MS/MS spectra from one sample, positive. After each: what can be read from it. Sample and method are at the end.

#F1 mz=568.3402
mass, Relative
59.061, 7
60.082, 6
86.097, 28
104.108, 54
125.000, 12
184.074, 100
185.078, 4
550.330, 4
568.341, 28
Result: lysophosphatidylcholine; LPC 22:6; C30H50NO7P; [M+H]+. Retention 3.0 min.
Peak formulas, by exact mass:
- m/z 60.082 C3H10N+
- m/z 86.097 C5H12N+
- m/z 104.108 C5H14NO+
- m/z 125.000 C2H6O4P+
- m/z 550.330 C30H49NO6P+
- m/z 568.341 C30H51NO7P+ precursor

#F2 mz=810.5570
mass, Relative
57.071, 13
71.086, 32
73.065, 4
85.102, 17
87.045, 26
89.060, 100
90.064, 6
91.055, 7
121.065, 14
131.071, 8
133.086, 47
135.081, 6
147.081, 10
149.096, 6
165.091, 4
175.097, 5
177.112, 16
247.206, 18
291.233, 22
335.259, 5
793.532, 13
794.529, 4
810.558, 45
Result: C41H80NO14+; most likely C41H76O14 as [M+NH4]+. No structure assigned. Retention 3.0 min.
Chance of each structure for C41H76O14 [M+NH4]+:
- CCCCCCCCCc1ccc(OCCOCCOCCOCCOCCOCCOCCOCCOCCOCCOCCOCCOCCO)cc1: 0.46
- CCCCCCC(C)(C)c1ccc(OCCOCCOCCOCCOCCOCCOCCOCCOCCOCCOCCOCCOCCO)cc1: 0.07
- CCC(C)CCC(CC)c1ccc(OCCOCCOCCOCCOCCOCCOCCOCCOCCOCCOCCOCCOCCO)cc1: 0.05
- CCCCCC(C)(CC)c1ccc(OCCOCCOCCOCCOCCOCCOCCOCCOCCOCCOCCOCCOCCO)cc1: 0.04
- something else: 0.38
Peak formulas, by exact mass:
- m/z 57.071 C4H9+
- m/z 71.086 C5H11+
- m/z 73.065 C4H9O+
- m/z 85.102 C6H13+
- m/z 87.045 C4H7O2+
- m/z 89.060 C4H9O2+
- m/z 91.055 C7H7+
- m/z 121.065 C8H9O+
- m/z 131.071 C6H11O3+
- m/z 133.086 C6H13O3+
- m/z 135.081 C9H11O+
- m/z 147.081 C10H11O+
- m/z 149.096 C10H13O+
- m/z 165.091 C10H13O2+
- m/z 175.097 C8H15O4+
- m/z 177.112 C8H17O4+
- m/z 247.206 C17H27O+
- m/z 291.233 C19H31O2+
- m/z 335.259 C21H35O3+
- m/z 793.532 C41H77O14+
- m/z 794.529 C40H76NO14+
- m/z 810.558 C41H80NO14+ precursor

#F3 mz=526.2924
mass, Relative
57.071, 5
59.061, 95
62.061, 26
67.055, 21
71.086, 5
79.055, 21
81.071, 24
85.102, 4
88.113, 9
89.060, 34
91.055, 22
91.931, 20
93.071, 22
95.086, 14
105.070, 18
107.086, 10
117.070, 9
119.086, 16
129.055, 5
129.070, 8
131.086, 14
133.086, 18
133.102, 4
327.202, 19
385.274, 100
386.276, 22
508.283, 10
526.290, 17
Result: lysophosphatidylethanolamine; LPE 22:6; C27H44NO7P; [M+H]+. Retention 3.1 min.
Peak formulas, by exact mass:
- m/z 57.071 C4H9+
- m/z 62.061 C2H8NO+
- m/z 67.055 C5H7+
- m/z 71.086 C5H11+
- m/z 79.055 C6H7+
- m/z 81.071 C6H9+
- m/z 85.102 C6H13+
- m/z 88.113 C5H14N+
- m/z 91.055 C7H7+
- m/z 93.071 C7H9+
- m/z 95.086 C7H11+
- m/z 105.070 C8H9+
- m/z 107.086 C8H11+
- m/z 117.070 C9H9+
- m/z 119.086 C9H11+
- m/z 129.055 C6H9O3+
- m/z 129.070 C10H9+
- m/z 131.086 C10H11+
- m/z 133.102 C10H13+
- m/z 327.202 C24H25N+•
- m/z 508.283 C27H43NO6P+
- m/z 526.290 C27H45NO7P+ precursor

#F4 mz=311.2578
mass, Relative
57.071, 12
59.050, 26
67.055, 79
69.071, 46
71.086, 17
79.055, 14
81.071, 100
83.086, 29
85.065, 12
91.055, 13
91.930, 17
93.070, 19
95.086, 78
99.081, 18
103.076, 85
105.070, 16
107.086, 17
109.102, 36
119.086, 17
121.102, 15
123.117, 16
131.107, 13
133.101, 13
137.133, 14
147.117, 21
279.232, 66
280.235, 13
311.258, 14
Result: The ion is C19H35O3+. Retention 3.2 min.
Peak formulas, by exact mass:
- m/z 57.071 C4H9+
- m/z 59.050 C3H7O+
- m/z 67.055 C5H7+
- m/z 69.071 C5H9+
- m/z 71.086 C5H11+
- m/z 79.055 C6H7+
- m/z 81.071 C6H9+
- m/z 83.086 C6H11+
- m/z 85.065 C5H9O+
- m/z 91.055 C7H7+
- m/z 93.070 C7H9+
- m/z 95.086 C7H11+
- m/z 99.081 C6H11O+
- m/z 103.076 C5H11O2+
- m/z 105.070 C8H9+
- m/z 107.086 C8H11+
- m/z 109.102 C8H13+
- m/z 119.086 C9H11+
- m/z 121.102 C9H13+
- m/z 123.117 C9H15+
- m/z 131.107 C7H15O2+
- m/z 133.101 C10H13+
- m/z 137.133 C10H17+
- m/z 147.117 C11H15+
- m/z 279.232 C18H31O2+
- m/z 311.258 C19H35O3+ precursor

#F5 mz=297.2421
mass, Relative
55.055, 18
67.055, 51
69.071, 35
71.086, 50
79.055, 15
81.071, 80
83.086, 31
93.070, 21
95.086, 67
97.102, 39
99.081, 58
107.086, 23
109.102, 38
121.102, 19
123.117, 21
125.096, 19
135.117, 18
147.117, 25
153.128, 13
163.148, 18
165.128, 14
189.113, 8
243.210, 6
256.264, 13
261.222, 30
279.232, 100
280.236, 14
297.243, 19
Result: The ion is C18H33O3+. Retention 3.2 min.
Peak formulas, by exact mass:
- m/z 55.055 C4H7+
- m/z 67.055 C5H7+
- m/z 69.071 C5H9+
- m/z 71.086 C5H11+
- m/z 79.055 C6H7+
- m/z 81.071 C6H9+
- m/z 83.086 C6H11+
- m/z 93.070 C7H9+
- m/z 95.086 C7H11+
- m/z 97.102 C7H13+
- m/z 99.081 C6H11O+
- m/z 107.086 C8H11+
- m/z 109.102 C8H13+
- m/z 121.102 C9H13+
- m/z 123.117 C9H15+
- m/z 125.096 C8H13O+
- m/z 135.117 C10H15+
- m/z 147.117 C11H15+
- m/z 153.128 C10H17O+
- m/z 163.148 C12H19+
- m/z 165.128 C11H17O+
- m/z 261.222 C18H29O+
- m/z 279.232 C18H31O2+
- m/z 297.243 C18H33O3+ precursor

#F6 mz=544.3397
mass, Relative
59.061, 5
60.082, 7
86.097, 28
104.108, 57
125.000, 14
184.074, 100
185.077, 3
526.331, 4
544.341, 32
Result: Level 3: LPC 20:4 | C28H50NO7P | [M+H]+. Retention 3.2 min.
Peak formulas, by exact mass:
- m/z 60.082 C3H10N+
- m/z 86.097 C5H12N+
- m/z 104.108 C5H14NO+
- m/z 125.000 C2H6O4P+
- m/z 526.331 C28H49NO6P+
- m/z 544.341 C28H51NO7P+ precursor

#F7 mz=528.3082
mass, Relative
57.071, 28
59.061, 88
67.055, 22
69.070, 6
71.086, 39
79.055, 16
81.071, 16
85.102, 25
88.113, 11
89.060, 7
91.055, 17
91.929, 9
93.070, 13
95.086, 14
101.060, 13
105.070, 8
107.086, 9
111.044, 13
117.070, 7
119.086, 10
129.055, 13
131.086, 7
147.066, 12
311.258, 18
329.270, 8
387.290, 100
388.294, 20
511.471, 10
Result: lysophosphatidylethanolamine; LPE 22:5; C27H46NO7P; [M+H]+. Retention 3.2 min.
Peak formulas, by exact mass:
- m/z 57.071 C4H9+
- m/z 67.055 C5H7+
- m/z 69.070 C5H9+
- m/z 71.086 C5H11+
- m/z 79.055 C6H7+
- m/z 81.071 C6H9+
- m/z 85.102 C6H13+
- m/z 88.113 C5H14N+
- m/z 91.055 C7H7+
- m/z 93.070 C7H9+
- m/z 95.086 C7H11+
- m/z 101.060 C5H9O2+
- m/z 105.070 C8H9+
- m/z 107.086 C8H11+
- m/z 111.044 C6H7O2+
- m/z 117.070 C9H9+
- m/z 119.086 C9H11+
- m/z 129.055 C6H9O3+
- m/z 131.086 C10H11+
- m/z 147.066 C6H11O4+
- m/z 311.258 C19H35O3+
- m/z 329.270 C19H37O4+
- m/z 387.290 C25H39O3+

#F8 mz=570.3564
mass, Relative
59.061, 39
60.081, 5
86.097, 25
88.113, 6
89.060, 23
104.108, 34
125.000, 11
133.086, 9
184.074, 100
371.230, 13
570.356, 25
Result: Fragments are those of a lysophosphatidylcholine. Mass fits LPC 22:5, C30H52NO7P, as [M+H]+. Retention 3.2 min.
Peak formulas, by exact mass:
- m/z 60.081 C3H10N+
- m/z 86.097 C5H12N+
- m/z 88.113 C5H14N+
- m/z 104.108 C5H14NO+
- m/z 125.000 C2H6O4P+
- m/z 570.356 C30H53NO7P+ precursor

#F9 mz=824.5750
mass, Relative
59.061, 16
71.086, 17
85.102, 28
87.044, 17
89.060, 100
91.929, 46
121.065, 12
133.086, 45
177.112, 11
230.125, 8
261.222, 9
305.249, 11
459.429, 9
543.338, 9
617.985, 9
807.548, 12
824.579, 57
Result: C42H82NO14+; most likely C42H78O14 as [M+NH4]+. No structure assigned. Retention 3.2 min.
Chance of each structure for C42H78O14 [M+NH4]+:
- CCCCCCCCCCc1ccc(OCCOCCOCCOCCOCCOCCOCCOCCOCCOCCOCCOCCOCCO)cc1 (in silico): 0.13
- something else: 0.87
Peak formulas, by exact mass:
- m/z 71.086 C5H11+
- m/z 85.102 C6H13+
- m/z 87.044 C4H7O2+
- m/z 89.060 C4H9O2+
- m/z 121.065 C8H9O+
- m/z 133.086 C6H13O3+
- m/z 261.222 C18H29O+
- m/z 305.249 C20H33O2+
- m/z 543.338 C25H51O12+
- m/z 807.548 C42H79O14+
- m/z 824.579 C42H82NO14+ precursor

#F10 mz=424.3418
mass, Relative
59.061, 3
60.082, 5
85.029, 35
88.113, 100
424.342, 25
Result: The ion is C25H46NO4+. Class: Fatty Acyls. Retention 3.3 min.
Peak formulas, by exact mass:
- m/z 60.082 C3H10N+
- m/z 85.029 C4H5O2+
- m/z 88.113 C5H14N+
- m/z 424.342 C25H46NO4+ precursor

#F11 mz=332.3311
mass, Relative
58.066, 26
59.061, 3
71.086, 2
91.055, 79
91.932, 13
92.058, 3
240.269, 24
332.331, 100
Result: [M]+ of C23H42N: Benzyl-dimethyl-tetradecylammonium, CCCCCCCCCCCCCC[N+](C)(C)Cc1ccccc1, or an isomer much like it. Class: Benzene and substituted derivatives. Retention 3.3 min.
Chance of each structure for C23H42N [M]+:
- Benzyl-dimethyl-tetradecylammonium, CCCCCCCCCCCCCC[N+](C)(C)Cc1ccccc1: 0.95
- something else: 0.05
Peak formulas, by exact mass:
- m/z 58.066 C3H8N+
- m/z 91.055 C7H7+
- m/z 240.269 C16H34N+
- m/z 332.331 C23H42N+ precursor

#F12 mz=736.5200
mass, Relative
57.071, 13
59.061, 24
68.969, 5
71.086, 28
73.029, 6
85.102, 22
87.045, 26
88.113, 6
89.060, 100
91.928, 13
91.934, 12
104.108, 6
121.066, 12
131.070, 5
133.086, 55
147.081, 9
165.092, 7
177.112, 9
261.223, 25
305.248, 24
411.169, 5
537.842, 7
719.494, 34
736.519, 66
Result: C38H74NO12+; most likely C38H70O12 as [M+NH4]+. No structure assigned. Class: Phenol ethers. Retention 3.3 min.
Chance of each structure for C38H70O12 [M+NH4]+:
- CCCCCCCCCCc1ccc(OCCOCCOCCOCCOCCOCCOCCOCCOCCOCCOCCO)cc1 (in silico): 0.16
- something else: 0.84
Peak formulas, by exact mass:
- m/z 57.071 C4H9+
- m/z 71.086 C5H11+
- m/z 73.029 C3H5O2+
- m/z 85.102 C6H13+
- m/z 87.045 C4H7O2+
- m/z 89.060 C4H9O2+
- m/z 121.066 C8H9O+
- m/z 131.070 C6H11O3+
- m/z 133.086 C6H13O3+
- m/z 147.081 C10H11O+
- m/z 165.092 C10H13O2+
- m/z 177.112 C8H17O4+
- m/z 261.223 C18H29O+
- m/z 305.248 C20H33O2+
- m/z 719.494 C38H71O12+
- m/z 736.519 C38H74NO12+ precursor

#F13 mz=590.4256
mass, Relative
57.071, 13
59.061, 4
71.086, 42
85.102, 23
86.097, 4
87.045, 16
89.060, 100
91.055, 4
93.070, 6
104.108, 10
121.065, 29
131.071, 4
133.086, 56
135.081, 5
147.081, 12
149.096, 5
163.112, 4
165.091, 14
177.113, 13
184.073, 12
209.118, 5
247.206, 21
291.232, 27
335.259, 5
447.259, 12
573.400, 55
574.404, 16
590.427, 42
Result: The ion is C31H60NO9+. Retention 3.3 min.
Peak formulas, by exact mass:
- m/z 57.071 C4H9+
- m/z 71.086 C5H11+
- m/z 85.102 C6H13+
- m/z 87.045 C4H7O2+
- m/z 93.070 C7H9+
- m/z 121.065 C8H9O+
- m/z 135.081 C9H11O+
- m/z 147.081 C10H11O+
- m/z 149.096 C10H13O+
- m/z 165.091 C10H13O2+
- m/z 209.118 C12H17O3+
- m/z 247.206 C17H27O+
- m/z 291.232 C19H31O2+
- m/z 447.259 C22H39O9+
- m/z 573.400 C31H57O9+
- m/z 590.427 C31H60NO9+ precursor

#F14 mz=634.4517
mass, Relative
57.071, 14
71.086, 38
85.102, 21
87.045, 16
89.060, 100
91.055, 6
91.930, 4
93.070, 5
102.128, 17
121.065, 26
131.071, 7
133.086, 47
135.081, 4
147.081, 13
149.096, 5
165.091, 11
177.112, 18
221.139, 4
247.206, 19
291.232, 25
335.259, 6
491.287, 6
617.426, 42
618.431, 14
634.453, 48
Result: The ion is C33H64NO10+. Retention 3.3 min.
Peak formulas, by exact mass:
- m/z 57.071 C4H9+
- m/z 71.086 C5H11+
- m/z 85.102 C6H13+
- m/z 87.045 C4H7O2+
- m/z 89.060 C4H9O2+
- m/z 91.055 C7H7+
- m/z 93.070 C7H9+
- m/z 121.065 C8H9O+
- m/z 131.071 C6H11O3+
- m/z 133.086 C6H13O3+
- m/z 135.081 C9H11O+
- m/z 147.081 C10H11O+
- m/z 149.096 C10H13O+
- m/z 165.091 C10H13O2+
- m/z 177.112 C8H17O4+
- m/z 221.139 C10H21O5+
- m/z 247.206 C17H27O+
- m/z 291.232 C19H31O2+
- m/z 335.259 C21H35O3+
- m/z 491.287 C24H43O10+
- m/z 617.426 C33H61O10+
- m/z 634.453 C33H64NO10+ precursor

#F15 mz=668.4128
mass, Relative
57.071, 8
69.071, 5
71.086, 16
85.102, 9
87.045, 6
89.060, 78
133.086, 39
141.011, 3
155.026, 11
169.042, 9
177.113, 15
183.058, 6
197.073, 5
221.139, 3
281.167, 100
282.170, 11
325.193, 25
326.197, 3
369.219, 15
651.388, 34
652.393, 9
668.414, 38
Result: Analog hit: Nonoxynol-9 | CCCCCCCCCc1ccc(OCCOCCOCCOCCOCCOCCOCCOCCOCCO)cc1 | [M+NH4]+ | delta +33.9610 | +Cl -H. Likely C33H59ClO10, observed as [M+NH4]+. Likely change: a chlorinated form. The scaffold is a hypothesis. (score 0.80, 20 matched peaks). Retention 3.4 min.
Peak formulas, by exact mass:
- m/z 57.071 C4H9+
- m/z 71.086 C5H11+
- m/z 85.102 C6H13+
- m/z 87.045 C4H7O2+
- m/z 89.060 C4H9O2+
- m/z 133.086 C6H13O3+
- m/z 155.026 C8H8ClO+
- m/z 169.042 C9H10ClO+
- m/z 177.113 C8H17O4+
- m/z 183.058 C10H12ClO+
- m/z 197.073 C11H14ClO+
- m/z 221.139 C10H21O5+
- m/z 281.167 C17H26ClO+
- m/z 325.193 C19H30ClO2+
- m/z 651.388 C33H60ClO10+
- m/z 668.414 C33H63ClNO10+ precursor

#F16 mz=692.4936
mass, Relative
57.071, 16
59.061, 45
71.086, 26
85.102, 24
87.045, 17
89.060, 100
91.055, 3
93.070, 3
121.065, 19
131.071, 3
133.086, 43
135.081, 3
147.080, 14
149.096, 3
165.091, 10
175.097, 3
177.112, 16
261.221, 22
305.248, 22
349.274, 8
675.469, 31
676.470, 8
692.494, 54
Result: C36H70NO11+; most likely C36H66O11 as [M+NH4]+. No structure assigned. Retention 3.4 min.
Chance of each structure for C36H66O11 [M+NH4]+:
- CCCCCCCCCCc1ccc(OCCOCCOCCOCCOCCOCCOCCOCCOCCOCCO)cc1 (in silico): 0.11
- CCCCCCCCCCc1ccccc1OCCOCCOCCOCCOCCOCCOCCOCCOCCOCCO: 0.03
- something else: 0.86
Peak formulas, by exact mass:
- m/z 57.071 C4H9+
- m/z 71.086 C5H11+
- m/z 85.102 C6H13+
- m/z 87.045 C4H7O2+
- m/z 89.060 C4H9O2+
- m/z 121.065 C8H9O+
- m/z 133.086 C6H13O3+
- m/z 147.080 C10H11O+
- m/z 165.091 C10H13O2+
- m/z 177.112 C8H17O4+
- m/z 305.248 C20H33O2+
- m/z 349.274 C22H37O3+
- m/z 675.469 C36H67O11+
- m/z 692.494 C36H70NO11+ precursor

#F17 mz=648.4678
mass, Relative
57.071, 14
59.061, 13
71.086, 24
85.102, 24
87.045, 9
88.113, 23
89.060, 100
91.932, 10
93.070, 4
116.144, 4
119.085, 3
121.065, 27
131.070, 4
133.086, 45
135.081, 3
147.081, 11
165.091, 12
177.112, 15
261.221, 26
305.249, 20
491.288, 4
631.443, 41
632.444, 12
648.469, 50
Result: The ion is C34H66NO10+. Retention 3.5 min.
Peak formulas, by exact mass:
- m/z 57.071 C4H9+
- m/z 71.086 C5H11+
- m/z 85.102 C6H13+
- m/z 87.045 C4H7O2+
- m/z 93.070 C7H9+
- m/z 121.065 C8H9O+
- m/z 131.070 C6H11O3+
- m/z 147.081 C10H11O+
- m/z 165.091 C10H13O2+
- m/z 261.221 C18H29O+
- m/z 305.249 C20H33O2+
- m/z 491.288 C24H43O10+
- m/z 631.443 C34H63O10+
- m/z 648.469 C34H66NO10+ precursor

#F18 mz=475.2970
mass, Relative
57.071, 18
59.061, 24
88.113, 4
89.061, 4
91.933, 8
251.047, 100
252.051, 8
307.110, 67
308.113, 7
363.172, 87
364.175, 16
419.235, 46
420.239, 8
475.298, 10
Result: C28H44O4P+; most likely C28H43O4P as [M+H]+. No structure assigned. Retention 3.5 min.
Chance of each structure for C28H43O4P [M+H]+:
- bis(2,4-ditert-butylphenyl) hydrogen phosphate, CC(C)(C)c1ccc(OP(=O)(O)Oc2ccc(C(C)(C)C)cc2C(C)(C)C)c(C(C)(C)C)c1: 0.49
- bis(3,5-ditert-butylphenyl) hydrogen phosphate, CC(C)(C)c1cc(OP(=O)(O)Oc2cc(C(C)(C)C)cc(C(C)(C)C)c2)cc(C(C)(C)C)c1: 0.04
- CC(C)(C)CC(C)(C)c1ccc(OP(=O)(O)Oc2ccc(C(C)(C)CC(C)(C)C)cc2)cc1: 0.04
- bis(2,6-ditert-butylphenyl) hydrogen phosphate, CC(C)(C)c1cccc(C(C)(C)C)c1OP(=O)(O)Oc1c(C(C)(C)C)cccc1C(C)(C)C: 0.03
- something else: 0.40
Peak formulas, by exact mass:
- m/z 57.071 C4H9+
- m/z 251.047 C12H12O4P+
- m/z 307.110 C16H20O4P+
- m/z 363.172 C20H28O4P+
- m/z 419.235 C24H36O4P+
- m/z 475.298 C28H44O4P+ precursor

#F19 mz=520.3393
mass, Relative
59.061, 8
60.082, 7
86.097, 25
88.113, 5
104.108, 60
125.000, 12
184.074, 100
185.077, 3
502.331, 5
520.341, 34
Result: Fragments are those of a lysophosphatidylcholine. Mass fits LPC 18:2, C26H50NO7P, as [M+H]+. Retention 3.5 min.
Peak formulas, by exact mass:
- m/z 60.082 C3H10N+
- m/z 86.097 C5H12N+
- m/z 88.113 C5H14N+
- m/z 104.108 C5H14NO+
- m/z 125.000 C2H6O4P+
- m/z 502.331 C26H49NO6P+
- m/z 520.341 C26H51NO7P+ precursor

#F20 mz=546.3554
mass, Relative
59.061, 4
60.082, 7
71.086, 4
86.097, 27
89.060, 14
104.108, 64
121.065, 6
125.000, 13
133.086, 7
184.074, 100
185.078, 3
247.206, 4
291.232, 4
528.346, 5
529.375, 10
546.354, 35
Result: lysophosphatidylcholine; LPC 20:3; C28H52NO7P; [M+H]+. Retention 3.6 min.
Peak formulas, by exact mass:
- m/z 60.082 C3H10N+
- m/z 71.086 C5H11+
- m/z 86.097 C5H12N+
- m/z 104.108 C5H14NO+
- m/z 121.065 C8H9O+
- m/z 125.000 C2H6O4P+
- m/z 528.346 C28H51NO6P+
- m/z 546.354 C28H53NO7P+ precursor

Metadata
Sample origin: Homo sapiens
Instrument: Q-Exactive
Preparation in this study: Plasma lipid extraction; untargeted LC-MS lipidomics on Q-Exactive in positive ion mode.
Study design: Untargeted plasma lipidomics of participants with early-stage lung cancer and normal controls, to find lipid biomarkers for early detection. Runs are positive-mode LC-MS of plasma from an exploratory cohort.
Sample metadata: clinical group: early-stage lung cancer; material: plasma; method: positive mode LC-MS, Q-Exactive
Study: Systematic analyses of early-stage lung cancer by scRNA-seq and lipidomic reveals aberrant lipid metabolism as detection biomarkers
